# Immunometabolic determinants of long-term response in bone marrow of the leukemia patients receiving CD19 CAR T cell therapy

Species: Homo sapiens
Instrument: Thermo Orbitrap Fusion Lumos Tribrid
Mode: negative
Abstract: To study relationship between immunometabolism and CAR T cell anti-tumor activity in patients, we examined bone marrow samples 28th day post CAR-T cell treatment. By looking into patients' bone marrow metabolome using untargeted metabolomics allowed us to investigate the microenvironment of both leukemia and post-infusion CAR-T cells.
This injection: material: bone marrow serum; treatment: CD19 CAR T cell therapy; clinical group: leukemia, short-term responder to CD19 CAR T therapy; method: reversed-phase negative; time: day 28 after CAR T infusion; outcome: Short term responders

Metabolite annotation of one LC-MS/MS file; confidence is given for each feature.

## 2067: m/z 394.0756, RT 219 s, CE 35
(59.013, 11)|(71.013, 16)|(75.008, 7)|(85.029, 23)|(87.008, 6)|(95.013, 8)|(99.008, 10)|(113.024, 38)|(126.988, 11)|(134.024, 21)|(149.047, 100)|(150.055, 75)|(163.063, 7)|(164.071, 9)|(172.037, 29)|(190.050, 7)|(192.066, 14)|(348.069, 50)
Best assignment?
The ion is C15H17NNaO10-. Likely class: Organooxygen compounds. This ion alone may not settle the call. (p = 0.98).
Peak assignments: m/z 348.069 C14H15NNaO8- | m/z 192.066 C10H10NO3- | m/z 190.050 C10H8NO3- | m/z 172.037 C8H7NNaO2- | m/z 164.071 C9H10NO2- | m/z 150.055 C8H8NO2- | m/z 149.047 C8H7NO2-• | m/z 134.024 C7H4NO2- | m/z 126.988 CH3O7- | m/z 113.024 C5H5O3- | m/z 99.008 C4H3O3- | m/z 95.013 C5H3O2- | m/z 87.008 C3H3O3- | m/z 85.029 C4H5O2- | m/z 75.008 C2H3O3- | m/z 71.013 C3H3O2- | m/z 59.013 C2H3O2-

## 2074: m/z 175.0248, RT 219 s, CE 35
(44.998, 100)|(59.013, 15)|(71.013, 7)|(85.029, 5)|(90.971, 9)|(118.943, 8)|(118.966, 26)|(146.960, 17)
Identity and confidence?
The ion is C6H7O6-. (p = 0.99).
Peak assignments: m/z 85.029 C4H5O2- | m/z 71.013 C3H3O2- | m/z 59.013 C2H3O2- | m/z 44.998 CHO2-

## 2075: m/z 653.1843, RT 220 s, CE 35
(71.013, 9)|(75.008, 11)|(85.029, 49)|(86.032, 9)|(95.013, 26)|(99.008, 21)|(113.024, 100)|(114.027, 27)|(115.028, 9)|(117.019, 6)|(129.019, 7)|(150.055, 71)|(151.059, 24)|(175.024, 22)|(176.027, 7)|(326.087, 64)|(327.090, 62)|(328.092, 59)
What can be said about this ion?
The ion is C28H33N2O16-. Likely class: Organooxygen compounds. (p = 0.98).
Peak assignments: m/z 328.092 C18H16O6-• | m/z 326.087 C14H16NO8- | m/z 175.024 C6H7O6- | m/z 150.055 C8H8NO2- | m/z 129.019 C5H5O4- | m/z 117.019 C4H5O4- | m/z 113.024 C5H5O3- | m/z 99.008 C4H3O3- | m/z 95.013 C5H3O2- | m/z 85.029 C4H5O2- | m/z 75.008 C2H3O3- | m/z 71.013 C3H3O2-

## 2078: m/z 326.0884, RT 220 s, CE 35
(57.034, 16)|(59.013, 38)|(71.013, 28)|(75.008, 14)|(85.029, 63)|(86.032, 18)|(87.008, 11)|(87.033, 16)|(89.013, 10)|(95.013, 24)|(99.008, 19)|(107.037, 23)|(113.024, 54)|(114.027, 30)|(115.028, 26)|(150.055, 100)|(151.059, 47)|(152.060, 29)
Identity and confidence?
Tentative: Acetaminophen glucuronide (C14H17NO8, [M-H]-), CC(=O)Nc1ccc(OC2OC(C(=O)O)C(O)C(O)C2O)cc1, or a close isomer.
Peak assignments: m/z 150.055 C8H8NO2- | m/z 113.024 C5H5O3- | m/z 107.037 C6H5NO-• | m/z 99.008 C4H3O3- | m/z 95.013 C5H3O2- | m/z 87.008 C3H3O3- | m/z 85.029 C4H5O2- | m/z 75.008 C2H3O3- | m/z 71.013 C3H3O2- | m/z 59.013 C2H3O2- | m/z 57.034 C3H5O-

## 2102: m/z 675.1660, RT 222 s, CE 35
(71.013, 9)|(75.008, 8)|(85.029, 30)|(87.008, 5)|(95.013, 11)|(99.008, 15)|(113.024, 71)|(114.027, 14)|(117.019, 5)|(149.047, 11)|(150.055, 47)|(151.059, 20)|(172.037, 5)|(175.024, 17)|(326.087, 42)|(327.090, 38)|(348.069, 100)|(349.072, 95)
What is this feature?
The ion is C28H32N2NaO16-. This ion alone may not settle the call. (p = 0.96).
Peak assignments: m/z 348.069 C14H15NNaO8- | m/z 326.087 C14H16NO8- | m/z 175.024 C6H7O6- | m/z 172.037 C8H7NNaO2- | m/z 150.055 C8H8NO2- | m/z 149.047 C8H7NO2-• | m/z 117.019 C4H5O4- | m/z 113.024 C5H5O3- | m/z 99.008 C4H3O3- | m/z 95.013 C5H3O2- | m/z 87.008 C3H3O3- | m/z 85.029 C4H5O2- | m/z 75.008 C2H3O3- | m/z 71.013 C3H3O2-

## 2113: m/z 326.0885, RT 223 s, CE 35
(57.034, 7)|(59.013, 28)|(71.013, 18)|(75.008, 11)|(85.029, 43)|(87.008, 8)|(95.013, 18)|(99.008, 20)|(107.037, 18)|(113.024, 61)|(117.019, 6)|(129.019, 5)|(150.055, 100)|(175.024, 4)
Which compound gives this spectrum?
Putatively Acetaminophen glucuronide (C14H17NO8, [M-H]-): CC(=O)Nc1ccc(OC2OC(C(=O)O)C(O)C(O)C2O)cc1 No standard was run, so an isomer is possible. Belongs to Organic oxygen compounds / Organooxygen compounds. May be an in-source fragment of 2102.
Peak assignments: m/z 175.024 C6H7O6- | m/z 150.055 C8H8NO2- | m/z 129.019 C5H5O4- | m/z 117.019 C4H5O4- | m/z 113.024 C5H5O3- | m/z 107.037 C6H5NO-• | m/z 99.008 C4H3O3- | m/z 95.013 C5H3O2- | m/z 87.008 C3H3O3- | m/z 85.029 C4H5O2- | m/z 75.008 C2H3O3- | m/z 71.013 C3H3O2- | m/z 59.013 C2H3O2- | m/z 57.034 C3H5O-

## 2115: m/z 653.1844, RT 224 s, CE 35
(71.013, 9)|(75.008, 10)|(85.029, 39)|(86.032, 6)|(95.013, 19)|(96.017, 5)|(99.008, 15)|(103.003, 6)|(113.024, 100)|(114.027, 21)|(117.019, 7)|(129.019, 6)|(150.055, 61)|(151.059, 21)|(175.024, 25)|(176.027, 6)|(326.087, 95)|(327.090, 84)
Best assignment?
The ion is C28H33N2O16-. Likely class: Organooxygen compounds. (p = 0.98).
Peak assignments: m/z 326.087 C14H16NO8- | m/z 175.024 C6H7O6- | m/z 150.055 C8H8NO2- | m/z 129.019 C5H5O4- | m/z 117.019 C4H5O4- | m/z 113.024 C5H5O3- | m/z 103.003 C3H3O4- | m/z 99.008 C4H3O3- | m/z 95.013 C5H3O2- | m/z 85.029 C4H5O2- | m/z 75.008 C2H3O3- | m/z 71.013 C3H3O2-

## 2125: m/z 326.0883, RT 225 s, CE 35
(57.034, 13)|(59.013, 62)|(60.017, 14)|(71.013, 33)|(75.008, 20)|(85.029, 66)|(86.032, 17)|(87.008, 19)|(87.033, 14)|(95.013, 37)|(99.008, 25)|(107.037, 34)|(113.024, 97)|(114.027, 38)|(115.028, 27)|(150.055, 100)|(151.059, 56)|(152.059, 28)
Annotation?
Level 3: C14H17NO8 | [M-H]- | Acetaminophen glucuronide or isomer | CC(=O)Nc1ccc(OC2OC(C(=O)O)C(O)C(O)C2O)cc1 May be an in-source fragment of 2102.
Peak assignments: m/z 150.055 C8H8NO2- | m/z 113.024 C5H5O3- | m/z 107.037 C6H5NO-• | m/z 99.008 C4H3O3- | m/z 95.013 C5H3O2- | m/z 87.008 C3H3O3- | m/z 85.029 C4H5O2- | m/z 75.008 C2H3O3- | m/z 71.013 C3H3O2- | m/z 59.013 C2H3O2- | m/z 57.034 C3H5O-

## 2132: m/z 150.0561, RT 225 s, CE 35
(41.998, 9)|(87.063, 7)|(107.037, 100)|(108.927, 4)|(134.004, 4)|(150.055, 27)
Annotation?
The ion is C8H8NO2-. (p = 1.00).
Peak assignments: m/z 150.055 precursor | m/z 107.037 C6H5NO-• | m/z 41.998 CNO-

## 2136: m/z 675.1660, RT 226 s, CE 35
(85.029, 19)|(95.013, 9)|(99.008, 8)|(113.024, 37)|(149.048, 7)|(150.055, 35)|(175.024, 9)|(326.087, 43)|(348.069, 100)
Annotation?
The ion is C28H32N2NaO16-. This ion alone may not settle the call. (p = 0.96).
Peak assignments: m/z 348.069 C14H15NNaO8- | m/z 326.087 C15H15N2NaO5-• | m/z 175.024 C6H7O6- | m/z 150.055 C8H8NO2- | m/z 113.024 C5H5O3- | m/z 99.008 C4H3O3- | m/z 95.013 C5H3O2- | m/z 85.029 C4H5O2-

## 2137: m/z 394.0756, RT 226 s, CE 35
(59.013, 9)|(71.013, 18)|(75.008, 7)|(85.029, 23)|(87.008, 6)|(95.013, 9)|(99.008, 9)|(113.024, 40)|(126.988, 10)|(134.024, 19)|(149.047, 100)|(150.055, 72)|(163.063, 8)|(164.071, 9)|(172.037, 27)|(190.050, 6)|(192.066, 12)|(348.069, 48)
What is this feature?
The ion is C15H17NNaO10-. This ion alone may not settle the call. (p = 0.98).
Peak assignments: m/z 348.069 C14H15NNaO8- | m/z 192.066 C10H10NO3- | m/z 190.050 C10H8NO3- | m/z 172.037 C8H7NNaO2- | m/z 164.071 C9H10NO2- | m/z 150.055 C8H8NO2- | m/z 149.047 C8H7NO2-• | m/z 134.024 C7H4NO2- | m/z 126.988 CH3O7- | m/z 113.024 C5H5O3- | m/z 99.008 C4H3O3- | m/z 95.013 C5H3O2- | m/z 87.008 C3H3O3- | m/z 85.029 C4H5O2- | m/z 75.008 C2H3O3- | m/z 71.013 C3H3O2- | m/z 59.013 C2H3O2-

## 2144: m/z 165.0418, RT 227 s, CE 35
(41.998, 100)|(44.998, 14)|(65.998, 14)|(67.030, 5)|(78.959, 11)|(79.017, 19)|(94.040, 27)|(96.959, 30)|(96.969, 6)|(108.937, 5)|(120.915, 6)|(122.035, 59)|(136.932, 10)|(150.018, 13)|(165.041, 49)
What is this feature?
The ion is C6H5N4O2-. (p = 1.00).
Peak assignments: m/z 165.041 precursor | m/z 122.035 C5H4N3O- | m/z 94.040 C4H4N3- | m/z 79.017 C3HN3-• | m/z 67.030 C3H3N2- | m/z 65.998 C3NO- | m/z 44.998 CHO2- | m/z 41.998 CNO-

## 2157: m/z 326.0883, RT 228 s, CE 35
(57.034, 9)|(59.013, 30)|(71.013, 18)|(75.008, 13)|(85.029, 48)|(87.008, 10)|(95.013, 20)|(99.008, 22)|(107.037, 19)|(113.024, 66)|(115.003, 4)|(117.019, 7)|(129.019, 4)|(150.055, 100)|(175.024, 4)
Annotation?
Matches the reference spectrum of Acetaminophen glucuronide. Formula C14H17NO8, ion [M-H]-, structure CC(=O)Nc1ccc(OC2OC(C(=O)O)C(O)C(O)C2O)cc1. Regioisomers cannot be ruled out by MS2. Co-elutes with 2136, which gives this ion as a fragment: possibly formed in the source.
Peak assignments: m/z 175.024 C6H7O6- | m/z 150.055 C8H8NO2- | m/z 129.019 C5H5O4- | m/z 117.019 C4H5O4- | m/z 115.003 C4H3O4- | m/z 113.024 C5H5O3- | m/z 107.037 C6H5NO-• | m/z 99.008 C4H3O3- | m/z 95.013 C5H3O2- | m/z 87.008 C3H3O3- | m/z 85.029 C4H5O2- | m/z 75.008 C2H3O3- | m/z 71.013 C3H3O2- | m/z 59.013 C2H3O2- | m/z 57.034 C3H5O-

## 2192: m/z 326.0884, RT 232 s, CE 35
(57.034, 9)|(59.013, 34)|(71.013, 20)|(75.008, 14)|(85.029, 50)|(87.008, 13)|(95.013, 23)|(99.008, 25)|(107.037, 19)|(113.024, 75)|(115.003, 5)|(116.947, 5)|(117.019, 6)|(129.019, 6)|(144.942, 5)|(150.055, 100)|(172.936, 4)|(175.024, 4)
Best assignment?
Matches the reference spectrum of Acetaminophen glucuronide. Formula C14H17NO8, ion [M-H]-, structure CC(=O)Nc1ccc(OC2OC(C(=O)O)C(O)C(O)C2O)cc1. A positional isomer or stereoisomer could give the same spectrum. (Organooxygen compounds).
Peak assignments: m/z 175.024 C6H7O6- | m/z 150.055 C8H8NO2- | m/z 129.019 C5H5O4- | m/z 117.019 C4H5O4- | m/z 115.003 C4H3O4- | m/z 113.024 C5H5O3- | m/z 107.037 C6H5NO-• | m/z 99.008 C4H3O3- | m/z 95.013 C5H3O2- | m/z 87.008 C3H3O3- | m/z 85.029 C4H5O2- | m/z 75.008 C2H3O3- | m/z 71.013 C3H3O2- | m/z 59.013 C2H3O2- | m/z 57.034 C3H5O-

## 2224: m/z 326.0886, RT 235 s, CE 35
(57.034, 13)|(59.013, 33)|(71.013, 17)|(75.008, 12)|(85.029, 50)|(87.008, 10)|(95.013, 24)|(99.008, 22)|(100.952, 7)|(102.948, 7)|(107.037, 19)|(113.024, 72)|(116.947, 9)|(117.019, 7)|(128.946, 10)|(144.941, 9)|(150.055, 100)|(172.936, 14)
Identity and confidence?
C14H17NO8, seen as [M-H]-. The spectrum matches Acetaminophen glucuronide, CC(=O)Nc1ccc(OC2OC(C(=O)O)C(O)C(O)C2O)cc1 (MSI level 2). Regioisomers cannot be ruled out by MS2.
Peak assignments: m/z 150.055 C8H8NO2- | m/z 117.019 C4H5O4- | m/z 113.024 C5H5O3- | m/z 107.037 C6H5NO-• | m/z 99.008 C4H3O3- | m/z 95.013 C5H3O2- | m/z 87.008 C3H3O3- | m/z 85.029 C4H5O2- | m/z 75.008 C2H3O3- | m/z 71.013 C3H3O2- | m/z 59.013 C2H3O2- | m/z 57.034 C3H5O-

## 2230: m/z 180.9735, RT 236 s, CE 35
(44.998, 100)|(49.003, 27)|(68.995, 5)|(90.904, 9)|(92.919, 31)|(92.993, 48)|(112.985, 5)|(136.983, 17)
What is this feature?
Unassigned.

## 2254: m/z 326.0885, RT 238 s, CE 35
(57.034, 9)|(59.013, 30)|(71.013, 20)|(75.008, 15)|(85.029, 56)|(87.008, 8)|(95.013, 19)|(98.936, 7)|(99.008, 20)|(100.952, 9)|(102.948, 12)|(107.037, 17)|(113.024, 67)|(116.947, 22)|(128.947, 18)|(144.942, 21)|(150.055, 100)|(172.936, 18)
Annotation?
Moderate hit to Acetaminophen glucuronide, c1cc(NC(C)=O)ccc1OC1OC(C(=O)O)C(O)C(O)C1O; C14H17NO8 as [M-H]-. The formula is firmer than the structure. (Organooxygen compounds).
Peak assignments: m/z 150.055 C8H8NO2- | m/z 113.024 C5H5O3- | m/z 107.037 C6H5NO-• | m/z 99.008 C4H3O3- | m/z 95.013 C5H3O2- | m/z 87.008 C3H3O3- | m/z 85.029 C4H5O2- | m/z 75.008 C2H3O3- | m/z 71.013 C3H3O2- | m/z 59.013 C2H3O2- | m/z 57.034 C3H5O-

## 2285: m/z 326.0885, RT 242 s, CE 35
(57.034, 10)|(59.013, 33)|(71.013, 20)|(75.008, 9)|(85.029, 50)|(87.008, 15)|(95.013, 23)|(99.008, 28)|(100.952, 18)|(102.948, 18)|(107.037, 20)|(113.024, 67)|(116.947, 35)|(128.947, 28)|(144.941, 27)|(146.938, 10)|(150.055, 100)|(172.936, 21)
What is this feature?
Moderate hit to Acetaminophen glucuronide, CC(=O)Nc1ccc(OC2OC(C(=O)O)C(O)C(O)C2O)cc1; C14H17NO8 as [M-H]-. The formula is firmer than the structure. Compound class: Organooxygen compounds.
Peak assignments: m/z 150.055 C8H8NO2- | m/z 113.024 C5H5O3- | m/z 107.037 C6H5NO-• | m/z 99.008 C4H3O3- | m/z 95.013 C5H3O2- | m/z 87.008 C3H3O3- | m/z 85.029 C4H5O2- | m/z 71.013 C3H3O2- | m/z 59.013 C2H3O2-

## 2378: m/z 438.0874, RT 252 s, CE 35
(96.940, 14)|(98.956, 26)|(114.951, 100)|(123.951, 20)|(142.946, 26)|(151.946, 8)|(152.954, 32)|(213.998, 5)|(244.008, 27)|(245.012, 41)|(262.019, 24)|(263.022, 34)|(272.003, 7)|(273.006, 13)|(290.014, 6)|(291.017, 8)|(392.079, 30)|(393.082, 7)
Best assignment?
No annotation.

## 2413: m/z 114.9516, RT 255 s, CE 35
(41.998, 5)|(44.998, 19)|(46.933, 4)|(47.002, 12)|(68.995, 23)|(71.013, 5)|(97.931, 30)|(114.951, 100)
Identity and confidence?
No confident match or formula.
